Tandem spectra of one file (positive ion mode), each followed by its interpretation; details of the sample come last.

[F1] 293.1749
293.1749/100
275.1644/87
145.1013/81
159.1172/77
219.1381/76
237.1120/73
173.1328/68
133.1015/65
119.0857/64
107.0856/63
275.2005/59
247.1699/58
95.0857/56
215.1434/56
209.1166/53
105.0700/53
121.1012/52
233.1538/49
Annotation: Ion formula C17H25O4+; adduct and structure open. Elutes at 561 s.
Peaks: 95.0857 = C7H11+ (C10H14O4 lost); 105.0700 = C8H9+ (C9H16O4 lost); 107.0856 = C8H11+ (C9H14O4 lost); 119.0857 = C9H11+ (C8H14O4 lost); 121.1012 = C9H13+ (C8H12O4 lost); 159.1172 = C12H15+ (C5H10O4 lost); 173.1328 = C13H17+ (C4H8O4 lost); 209.1166 = C12H17O3+ (C5H8O lost); 215.1434 = C15H19O+ (C2H6O3 lost); 219.1381 = C14H19O2+ (C3H6O2 lost); 233.1538 = C15H21O2+ (C2H4O2 lost); 237.1120 = C13H17O4+ (C4H8 lost); 247.1699 = C16H23O2+ (CH2O2 lost); 275.1644 = C17H23O3+ (H2O lost); 293.1749 = C17H25O4+ (precursor)

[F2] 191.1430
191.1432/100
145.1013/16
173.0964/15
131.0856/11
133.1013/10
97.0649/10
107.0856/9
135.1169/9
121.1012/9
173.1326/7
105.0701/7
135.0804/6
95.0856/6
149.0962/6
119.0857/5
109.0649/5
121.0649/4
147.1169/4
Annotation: Ion formula C13H19O+; adduct and structure open. Elutes at 562 s.
Peaks: 95.0856 = C7H11+ (C6H8O lost); 97.0649 = C6H9O+ (C7H10 lost); 105.0701 = C8H9+ (C5H10O lost); 107.0856 = C8H11+ (C5H8O lost); 109.0649 = C7H9O+ (C6H10 lost); 119.0857 = C9H11+ (C4H8O lost); 121.0649 = C8H9O+ (C5H10 lost); 121.1012 = C9H13+ (C4H6O lost); 131.0856 = C10H11+ (C3H8O lost); 135.1169 = C10H15+ (C3H4O lost); 147.1169 = C11H15+ (C2H4O lost); 149.0962 = C10H13O+ (C3H6 lost); 173.1326 = C13H17+ (H2O lost); 191.1432 = C13H19O+ (precursor)

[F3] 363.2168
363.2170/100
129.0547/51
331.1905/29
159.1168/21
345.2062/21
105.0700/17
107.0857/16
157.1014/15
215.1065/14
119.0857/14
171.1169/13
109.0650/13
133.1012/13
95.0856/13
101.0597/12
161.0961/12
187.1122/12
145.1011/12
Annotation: Ion C21H31O5+, likely [M+H]+ of C21H30O5; structure open. Elutes at 549 s.
Peaks: 95.0856 = C7H11+; 101.0597 = C5H9O2+; 105.0700 = C8H9+; 107.0857 = C8H11+; 109.0650 = C7H9O+; 119.0857 = C9H11+; 129.0547 = C6H9O3+; 157.1014 = C12H13+; 159.1168 = C12H15+; 171.1169 = C13H15+ (C8H16O5 lost); 187.1122 = C13H15O+ (C8H16O4 lost); 215.1065 = C14H15O2+ (C7H16O3 lost); 331.1905 = C20H27O4+ (CH4O lost); 345.2062 = C21H29O4+ (H2O lost); 363.2170 = C21H31O5+ (precursor)

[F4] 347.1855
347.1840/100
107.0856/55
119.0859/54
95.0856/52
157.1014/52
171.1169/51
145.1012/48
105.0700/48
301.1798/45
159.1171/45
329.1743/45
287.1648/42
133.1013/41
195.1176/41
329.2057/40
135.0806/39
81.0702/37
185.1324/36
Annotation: Ion formula C20H27O5+; adduct and structure open. Elutes at 565 s.
Peaks: 81.0702 = C6H9+; 95.0856 = C7H11+; 105.0700 = C8H9+; 107.0856 = C8H11+; 119.0859 = C9H11+; 157.1014 = C12H13+ (C8H14O5 lost); 159.1171 = C12H15+ (C8H12O5 lost); 171.1169 = C13H15+ (C7H12O5 lost); 185.1324 = C14H17+ (C6H10O5 lost); 195.1176 = C15H15+ (C5H12O5 lost); 287.1648 = C18H23O3+ (C2H4O2 lost); 301.1798 = C19H25O3+ (CH2O2 lost); 329.1743 = C20H25O4+ (H2O lost); 347.1840 = C20H27O5+ (precursor)

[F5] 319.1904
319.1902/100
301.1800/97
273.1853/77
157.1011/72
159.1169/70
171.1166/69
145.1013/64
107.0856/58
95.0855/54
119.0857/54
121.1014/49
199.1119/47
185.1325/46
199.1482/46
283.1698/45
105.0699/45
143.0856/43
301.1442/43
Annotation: Ion formula C19H27O4+; adduct and structure open. Elutes at 551 s.
Peaks: 95.0855 = C7H11+; 105.0699 = C8H9+; 107.0856 = C8H11+; 119.0857 = C9H11+; 121.1014 = C9H13+ (C10H14O4 lost); 143.0856 = C11H11+ (C8H16O4 lost); 157.1011 = C12H13+ (C7H14O4 lost); 159.1169 = C12H15+ (C7H12O4 lost); 171.1166 = C13H15+ (C6H12O4 lost); 185.1325 = C14H17+ (C5H10O4 lost); 199.1119 = C14H15O+ (C5H12O3 lost); 199.1482 = C15H19+ (C4H8O4 lost); 273.1853 = C18H25O2+ (CH2O2 lost); 283.1698 = C19H23O2+ (2 H2O lost); 301.1800 = C19H25O3+ (H2O lost); 319.1902 = C19H27O4+ (precursor)

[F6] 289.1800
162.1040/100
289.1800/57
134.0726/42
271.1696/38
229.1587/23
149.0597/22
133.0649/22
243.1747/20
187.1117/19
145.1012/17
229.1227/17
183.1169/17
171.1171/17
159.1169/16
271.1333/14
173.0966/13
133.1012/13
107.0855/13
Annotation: Ion formula C18H25O3+; adduct and structure open. Elutes at 565 s.
Peaks: 107.0855 = C8H11+ (C10H14O3 lost); 133.0649 = C9H9O+ (C9H16O2 lost); 134.0726 = C9H10O+•; 149.0597 = C9H9O2+ (C9H16O lost); 159.1169 = C12H15+ (C6H10O3 lost); 162.1040 = C11H14O+•; 171.1171 = C13H15+ (C5H10O3 lost); 173.0966 = C12H13O+ (C6H12O2 lost); 183.1169 = C14H15+ (C4H10O3 lost); 187.1117 = C13H15O+ (C5H10O2 lost); 229.1227 = C15H17O2+ (C3H8O lost); 229.1587 = C16H21O+ (C2H4O2 lost); 243.1747 = C17H23O+ (CH2O2 lost); 271.1696 = C18H23O2+ (H2O lost); 289.1800 = C18H25O3+ (precursor)

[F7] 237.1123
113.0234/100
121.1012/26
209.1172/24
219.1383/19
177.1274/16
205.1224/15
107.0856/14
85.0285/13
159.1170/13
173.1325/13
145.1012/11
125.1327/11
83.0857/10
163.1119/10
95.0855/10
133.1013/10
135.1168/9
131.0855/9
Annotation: Ion formula C13H17O4+; adduct and structure open. Elutes at 559 s.
Peaks: 83.0857 = C6H11+ (C7H6O4 lost); 85.0285 = C4H5O2+ (C9H12O2 lost); 95.0855 = C7H11+ (C6H6O4 lost); 107.0856 = C8H11+ (C5H6O4 lost); 113.0234 = C5H5O3+ (C8H12O lost); 121.1012 = C9H13+ (C4H4O4 lost); 131.0855 = C10H11+ (C3H6O4 lost); 135.1168 = C10H15+ (C3H2O4 lost); 159.1170 = C12H15+ (CH2O4 lost); 163.1119 = C11H15O+ (C2H2O3 lost); 209.1172 = C12H17O3+ (CO lost)

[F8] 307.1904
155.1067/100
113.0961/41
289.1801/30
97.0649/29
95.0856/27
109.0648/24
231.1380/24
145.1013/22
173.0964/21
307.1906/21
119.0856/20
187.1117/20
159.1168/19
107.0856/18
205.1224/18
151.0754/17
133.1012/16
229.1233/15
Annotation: Ion formula C18H27O4+; adduct and structure open. Elutes at 553 s.
Peaks: 95.0856 = C7H11+; 97.0649 = C6H9O+; 107.0856 = C8H11+; 109.0648 = C7H9O+ (C11H18O3 lost); 113.0961 = C7H13O+ (C11H14O3 lost); 119.0856 = C9H11+ (C9H16O4 lost); 151.0754 = C9H11O2+ (C9H16O2 lost); 155.1067 = C9H15O2+ (C9H12O2 lost); 159.1168 = C12H15+ (C6H12O4 lost); 173.0964 = C12H13O+ (C6H14O3 lost); 187.1117 = C13H15O+ (C5H12O3 lost); 205.1224 = C13H17O2+ (C5H10O2 lost); 229.1233 = C15H17O2+ (C3H10O2 lost); 231.1380 = C15H19O2+ (C3H8O2 lost); 289.1801 = C18H25O3+ (H2O lost); 307.1906 = C18H27O4+ (precursor)

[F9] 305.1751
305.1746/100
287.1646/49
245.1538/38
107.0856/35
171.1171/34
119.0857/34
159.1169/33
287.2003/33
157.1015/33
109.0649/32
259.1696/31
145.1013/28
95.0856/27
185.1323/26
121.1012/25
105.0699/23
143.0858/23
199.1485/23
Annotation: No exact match. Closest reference: parthenolide, C=C1C(=O)OC2C1CCC(C)=CCCC1(C)OC21 ([M+H]+ 249.1485), shifted by +56.0262 (+C3H4O). Ion C18H25O4+, neutral C18H24O4. The scaffold is a hypothesis. Elutes at 565 s.
Peaks: 95.0856 = C7H11+; 105.0699 = C8H9+; 107.0856 = C8H11+ (C10H14O4 lost); 109.0649 = C7H9O+ (C11H16O3 lost); 119.0857 = C9H11+ (C9H14O4 lost); 121.1012 = C9H13+ (C9H12O4 lost); 143.0858 = C11H11+ (C7H14O4 lost); 157.1015 = C12H13+ (C6H12O4 lost); 159.1169 = C12H15+ (C6H10O4 lost); 171.1171 = C13H15+ (C5H10O4 lost); 185.1323 = C14H17+ (C4H8O4 lost); 245.1538 = C16H21O2+ (C2H4O2 lost); 259.1696 = C17H23O2+ (CH2O2 lost); 287.1646 = C18H23O3+ (H2O lost); 305.1746 = C18H25O4+ (precursor)

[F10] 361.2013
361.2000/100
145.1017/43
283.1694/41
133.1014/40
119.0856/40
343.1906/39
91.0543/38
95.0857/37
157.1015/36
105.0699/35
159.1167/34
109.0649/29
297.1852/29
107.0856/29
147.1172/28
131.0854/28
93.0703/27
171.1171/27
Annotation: Ion formula C21H29O5+; adduct and structure open. Elutes at 564 s.
Peaks: 91.0543 = C7H7+; 93.0703 = C7H9+; 95.0857 = C7H11+; 105.0699 = C8H9+; 107.0856 = C8H11+; 109.0649 = C7H9O+; 119.0856 = C9H11+; 131.0854 = C10H11+; 147.1172 = C11H15+; 157.1015 = C12H13+; 159.1167 = C12H15+; 171.1171 = C13H15+ (C8H14O5 lost); 283.1694 = C19H23O2+ (C2H6O3 lost); 297.1852 = C20H25O2+ (CH2O2 + H2O lost); 343.1906 = C21H27O4+ (H2O lost); 361.2000 = C21H29O5+ (precursor)

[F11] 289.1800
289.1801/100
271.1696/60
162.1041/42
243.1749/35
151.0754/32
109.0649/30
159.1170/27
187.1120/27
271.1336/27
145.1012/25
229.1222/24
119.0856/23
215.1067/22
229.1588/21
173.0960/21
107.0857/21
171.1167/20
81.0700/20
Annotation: Ion formula C18H25O3+; adduct and structure open. Elutes at 558 s.
Peaks: 81.0700 = C6H9+; 107.0857 = C8H11+ (C10H14O3 lost); 109.0649 = C7H9O+ (C11H16O2 lost); 119.0856 = C9H11+ (C9H14O3 lost); 151.0754 = C9H11O2+ (C9H14O lost); 159.1170 = C12H15+ (C6H10O3 lost); 162.1041 = C11H14O+•; 171.1167 = C13H15+ (C5H10O3 lost); 173.0960 = C12H13O+ (C6H12O2 lost); 187.1120 = C13H15O+ (C5H10O2 lost); 215.1067 = C14H15O2+ (C4H10O lost); 229.1222 = C15H17O2+ (C3H8O lost); 229.1588 = C16H21O+ (C2H4O2 lost); 243.1749 = C17H23O+ (CH2O2 lost); 271.1696 = C18H23O2+ (H2O lost); 289.1801 = C18H25O3+ (precursor)

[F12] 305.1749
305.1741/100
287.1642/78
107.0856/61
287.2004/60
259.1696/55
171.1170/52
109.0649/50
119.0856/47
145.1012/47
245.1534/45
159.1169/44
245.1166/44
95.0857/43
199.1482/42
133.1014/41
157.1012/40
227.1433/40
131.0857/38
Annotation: Ion formula C18H25O4+; adduct and structure open. Elutes at 553 s.
Peaks: 95.0857 = C7H11+; 107.0856 = C8H11+ (C10H14O4 lost); 109.0649 = C7H9O+ (C11H16O3 lost); 119.0856 = C9H11+ (C9H14O4 lost); 131.0857 = C10H11+ (C8H14O4 lost); 157.1012 = C12H13+ (C6H12O4 lost); 159.1169 = C12H15+ (C6H10O4 lost); 171.1170 = C13H15+ (C5H10O4 lost); 199.1482 = C15H19+ (C3H6O4 lost); 227.1433 = C16H19O+ (C2H6O3 lost); 245.1166 = C15H17O3+ (C3H8O lost); 245.1534 = C16H21O2+ (C2H4O2 lost); 259.1696 = C17H23O2+ (CH2O2 lost); 287.1642 = C18H23O3+ (H2O lost); 305.1741 = C18H25O4+ (precursor)

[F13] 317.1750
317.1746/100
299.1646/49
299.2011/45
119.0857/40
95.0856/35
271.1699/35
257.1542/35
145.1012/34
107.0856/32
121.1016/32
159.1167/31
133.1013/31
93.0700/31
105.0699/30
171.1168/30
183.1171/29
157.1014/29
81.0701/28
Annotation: Ion formula C19H25O4+; adduct and structure open. Elutes at 562 s.
Peaks: 81.0701 = C6H9+; 93.0700 = C7H9+; 95.0856 = C7H11+; 105.0699 = C8H9+; 107.0856 = C8H11+; 119.0857 = C9H11+ (C10H14O4 lost); 121.1016 = C9H13+ (C10H12O4 lost); 157.1014 = C12H13+ (C7H12O4 lost); 159.1167 = C12H15+ (C7H10O4 lost); 171.1168 = C13H15+ (C6H10O4 lost); 183.1171 = C14H15+ (C5H10O4 lost); 257.1542 = C17H21O2+ (C2H4O2 lost); 271.1699 = C18H23O2+ (CH2O2 lost); 299.1646 = C19H23O3+ (H2O lost); 317.1746 = C19H25O4+ (precursor)

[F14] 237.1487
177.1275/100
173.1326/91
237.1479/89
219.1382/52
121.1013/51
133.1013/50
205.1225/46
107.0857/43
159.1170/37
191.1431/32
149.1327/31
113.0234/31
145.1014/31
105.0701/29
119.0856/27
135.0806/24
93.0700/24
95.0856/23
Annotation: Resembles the [M+H]+ spectrum of Damsin (C=C1C(=O)OC2C1CCC(C)C1CCC(=O)C12C, m/z 249.1485); the precursor differs by -C. Ion C14H21O3+, neutral C14H20O3. The scaffold is a hypothesis. Elutes at 567 s.
Peaks: 93.0700 = C7H9+ (C7H12O3 lost); 95.0856 = C7H11+ (C7H10O3 lost); 105.0701 = C8H9+ (C6H12O3 lost); 107.0857 = C8H11+ (C6H10O3 lost); 119.0856 = C9H11+ (C5H10O3 lost); 121.1013 = C9H13+ (C5H8O3 lost); 149.1327 = C11H17+ (C3H4O3 lost); 159.1170 = C12H15+ (C2H6O3 lost); 173.1326 = C13H17+ (CH2O2 + H2O lost); 177.1275 = C12H17O+ (C2H4O2 lost); 191.1431 = C13H19O+ (CH2O2 lost); 219.1382 = C14H19O2+ (H2O lost); 237.1479 = C14H21O3+ (precursor)

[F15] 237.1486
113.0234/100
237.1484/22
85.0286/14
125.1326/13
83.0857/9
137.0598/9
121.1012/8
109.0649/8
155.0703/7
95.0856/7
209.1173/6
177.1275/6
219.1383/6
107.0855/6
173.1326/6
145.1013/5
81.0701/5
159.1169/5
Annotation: Ion formula C14H21O3+; adduct and structure open. Elutes at 561 s.
Peaks: 81.0701 = C6H9+ (C8H12O3 lost); 83.0857 = C6H11+ (C8H10O3 lost); 85.0286 = C4H5O2+ (C10H16O lost); 95.0856 = C7H11+ (C7H10O3 lost); 107.0855 = C8H11+ (C6H10O3 lost); 109.0649 = C7H9O+ (C7H12O2 lost); 113.0234 = C5H5O3+ (C9H16 lost); 121.1012 = C9H13+ (C5H8O3 lost); 125.1326 = C9H17+ (C5H4O3 lost); 137.0598 = C8H9O2+ (C6H12O lost); 155.0703 = C8H11O3+ (C6H10 lost); 159.1169 = C12H15+ (C2H6O3 lost); 173.1326 = C13H17+ (CH2O2 + H2O lost); 177.1275 = C12H17O+ (C2H4O2 lost); 209.1173 = C12H17O3+ (C2H4 lost); 219.1383 = C14H19O2+ (H2O lost); 237.1484 = C14H21O3+ (precursor)

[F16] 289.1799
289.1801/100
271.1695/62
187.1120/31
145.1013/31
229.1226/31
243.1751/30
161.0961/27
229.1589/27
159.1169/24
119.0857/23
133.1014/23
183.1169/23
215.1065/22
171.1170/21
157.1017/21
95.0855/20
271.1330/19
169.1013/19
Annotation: Ion formula C18H25O3+; adduct and structure open. Elutes at 551 s.
Peaks: 95.0855 = C7H11+ (C11H14O3 lost); 119.0857 = C9H11+ (C9H14O3 lost); 157.1017 = C12H13+ (C6H12O3 lost); 159.1169 = C12H15+ (C6H10O3 lost); 169.1013 = C13H13+ (C5H12O3 lost); 171.1170 = C13H15+ (C5H10O3 lost); 183.1169 = C14H15+ (C4H10O3 lost); 187.1120 = C13H15O+ (C5H10O2 lost); 215.1065 = C14H15O2+ (C4H10O lost); 229.1226 = C15H17O2+ (C3H8O lost); 229.1589 = C16H21O+ (C2H4O2 lost); 243.1751 = C17H23O+ (CH2O2 lost); 271.1695 = C18H23O2+ (H2O lost); 289.1801 = C18H25O3+ (precursor)

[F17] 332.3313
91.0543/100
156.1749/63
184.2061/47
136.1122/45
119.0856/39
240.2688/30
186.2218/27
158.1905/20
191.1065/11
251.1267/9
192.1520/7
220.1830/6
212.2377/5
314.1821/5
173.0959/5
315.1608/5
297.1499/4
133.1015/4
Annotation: Ion formula C23H42N+; adduct and structure open. Elutes at 564 s.
Peaks: 91.0543 = C7H7+; 119.0856 = C9H11+; 136.1122 = C9H14N+ (C14H28 lost); 156.1749 = C10H22N+ (C13H20 lost); 158.1905 = C10H24N+ (C13H18 lost); 184.2061 = C12H26N+ (C11H16 lost); 186.2218 = C12H28N+ (C11H14 lost); 212.2377 = C14H30N+ (C9H12 lost); 240.2688 = C16H34N+ (C7H8 lost)

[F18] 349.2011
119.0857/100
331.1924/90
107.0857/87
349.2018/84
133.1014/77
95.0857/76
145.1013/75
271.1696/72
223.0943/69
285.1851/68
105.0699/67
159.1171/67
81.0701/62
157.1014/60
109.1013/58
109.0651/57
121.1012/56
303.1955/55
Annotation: Ion formula C20H29O5+; adduct and structure open. Elutes at 564 s.
Peaks: 81.0701 = C6H9+; 95.0857 = C7H11+; 105.0699 = C8H9+; 107.0857 = C8H11+; 109.0651 = C7H9O+; 109.1013 = C8H13+; 119.0857 = C9H11+; 121.1012 = C9H13+; 157.1014 = C12H13+ (C8H16O5 lost); 159.1171 = C12H15+ (C8H14O5 lost); 271.1696 = C18H23O2+ (C2H6O3 lost); 285.1851 = C19H25O2+ (CH2O2 + H2O lost); 303.1955 = C19H27O3+ (CH2O2 lost); 349.2018 = C20H29O5+ (precursor)

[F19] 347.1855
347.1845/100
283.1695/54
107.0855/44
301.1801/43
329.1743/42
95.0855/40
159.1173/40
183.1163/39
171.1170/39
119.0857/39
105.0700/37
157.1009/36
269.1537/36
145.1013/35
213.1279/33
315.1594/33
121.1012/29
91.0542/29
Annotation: Ion formula C20H27O5+; adduct and structure open. Elutes at 549 s.
Peaks: 91.0542 = C7H7+; 95.0855 = C7H11+; 105.0700 = C8H9+; 107.0855 = C8H11+; 119.0857 = C9H11+; 121.1012 = C9H13+; 157.1009 = C12H13+ (C8H14O5 lost); 159.1173 = C12H15+ (C8H12O5 lost); 171.1170 = C13H15+ (C7H12O5 lost); 183.1163 = C14H15+ (C6H12O5 lost); 213.1279 = C15H17O+ (C5H10O4 lost); 269.1537 = C18H21O2+ (C2H6O3 lost); 283.1695 = C19H23O2+ (CH2O2 + H2O lost); 301.1801 = C19H25O3+ (CH2O2 lost); 315.1594 = C19H23O4+ (CH4O lost); 329.1743 = C20H25O4+ (H2O lost); 347.1845 = C20H27O5+ (precursor)

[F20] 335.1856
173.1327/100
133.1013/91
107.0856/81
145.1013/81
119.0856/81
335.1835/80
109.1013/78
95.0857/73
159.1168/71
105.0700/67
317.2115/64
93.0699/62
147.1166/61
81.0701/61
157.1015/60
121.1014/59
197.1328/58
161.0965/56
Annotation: Ion formula C19H27O5+; adduct and structure open. Elutes at 566 s.
Peaks: 81.0701 = C6H9+; 93.0699 = C7H9+; 95.0857 = C7H11+; 105.0700 = C8H9+; 107.0856 = C8H11+; 109.1013 = C8H13+; 119.0856 = C9H11+; 121.1014 = C9H13+; 147.1166 = C11H15+ (C8H12O5 lost); 157.1015 = C12H13+ (C7H14O5 lost); 159.1168 = C12H15+ (C7H12O5 lost); 173.1327 = C13H17+ (C6H10O5 lost); 197.1328 = C15H17+ (C4H10O5 lost); 335.1835 = C19H27O5+ (precursor)

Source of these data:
Source given for the study: environmental samples
Mass spectrometer: Q Exactive
Run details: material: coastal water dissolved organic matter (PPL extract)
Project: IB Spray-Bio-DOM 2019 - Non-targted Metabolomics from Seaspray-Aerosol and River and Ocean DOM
